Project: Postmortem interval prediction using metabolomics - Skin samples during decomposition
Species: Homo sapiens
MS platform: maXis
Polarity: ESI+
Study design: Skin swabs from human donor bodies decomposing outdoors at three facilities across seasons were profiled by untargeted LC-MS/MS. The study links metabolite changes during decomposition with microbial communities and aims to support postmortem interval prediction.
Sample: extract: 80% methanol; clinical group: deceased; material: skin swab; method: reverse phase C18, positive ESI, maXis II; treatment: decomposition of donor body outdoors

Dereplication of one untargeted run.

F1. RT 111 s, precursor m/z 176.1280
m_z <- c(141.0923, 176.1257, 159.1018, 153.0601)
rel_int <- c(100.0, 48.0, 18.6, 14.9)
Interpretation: The ion is C8H18NO3+. Estimated probability 0.99.
Annotated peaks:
- 159.1018 C8H15O3+
- 141.0923 C8H13O2+

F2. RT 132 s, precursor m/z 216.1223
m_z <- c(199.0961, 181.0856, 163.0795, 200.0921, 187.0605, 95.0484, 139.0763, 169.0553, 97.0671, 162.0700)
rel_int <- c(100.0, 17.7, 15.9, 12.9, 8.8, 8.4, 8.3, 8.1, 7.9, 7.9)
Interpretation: The ion is C10H18NO4+. Estimated probability 0.93.
Annotated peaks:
- 200.0921 C9H14NO4+
- 199.0961 C10H15O4+
- 181.0856 C10H13O3+
- 139.0763 C8H11O2+
- 95.0484 C6H7O+

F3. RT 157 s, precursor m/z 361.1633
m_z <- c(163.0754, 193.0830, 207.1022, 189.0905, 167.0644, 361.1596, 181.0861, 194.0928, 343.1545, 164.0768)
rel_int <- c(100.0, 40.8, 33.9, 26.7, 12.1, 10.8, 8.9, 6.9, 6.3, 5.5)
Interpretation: The ion is C20H25O6+. Estimated probability 0.95.
Annotated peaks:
- 343.1545 C20H23O5+
- 207.1022 C12H15O3+
- 189.0905 C12H13O2+
- 181.0861 C10H13O3+
- 163.0754 C10H11O2+

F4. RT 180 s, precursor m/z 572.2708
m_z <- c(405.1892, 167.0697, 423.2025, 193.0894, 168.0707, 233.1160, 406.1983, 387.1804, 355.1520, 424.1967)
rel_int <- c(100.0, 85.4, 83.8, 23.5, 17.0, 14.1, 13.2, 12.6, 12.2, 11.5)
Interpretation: The ion is C27H42NO12+. Likely class: Lignan glycosides. Estimated probability 1.00.
Annotated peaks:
- 424.1967 C21H30NO8+
- 423.2025 C22H31O8+
- 405.1892 C22H29O7+
- 233.1160 C14H17O3+
- 167.0697 C9H11O3+

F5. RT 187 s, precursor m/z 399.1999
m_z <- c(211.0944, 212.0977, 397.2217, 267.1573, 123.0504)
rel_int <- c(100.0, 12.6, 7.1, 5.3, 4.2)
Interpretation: The ion is C18H32NaO8+. Another ion of the same compound would help confirm this. Estimated probability 0.98.
Annotated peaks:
- 267.1573 C13H24NaO4+

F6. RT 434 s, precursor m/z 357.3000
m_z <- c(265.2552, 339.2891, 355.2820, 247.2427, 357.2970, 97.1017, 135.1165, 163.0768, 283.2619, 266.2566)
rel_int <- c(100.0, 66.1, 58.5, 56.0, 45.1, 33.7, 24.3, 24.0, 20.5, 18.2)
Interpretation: The ion is C21H41O4+. Estimated probability 0.99.
Annotated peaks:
- 357.2970 precursor
- 339.2891 C21H39O3+
- 283.2619 C18H35O2+
- 265.2552 C18H33O+
- 247.2427 C18H31+
- 135.1165 C10H15+
- 97.1017 C7H13+
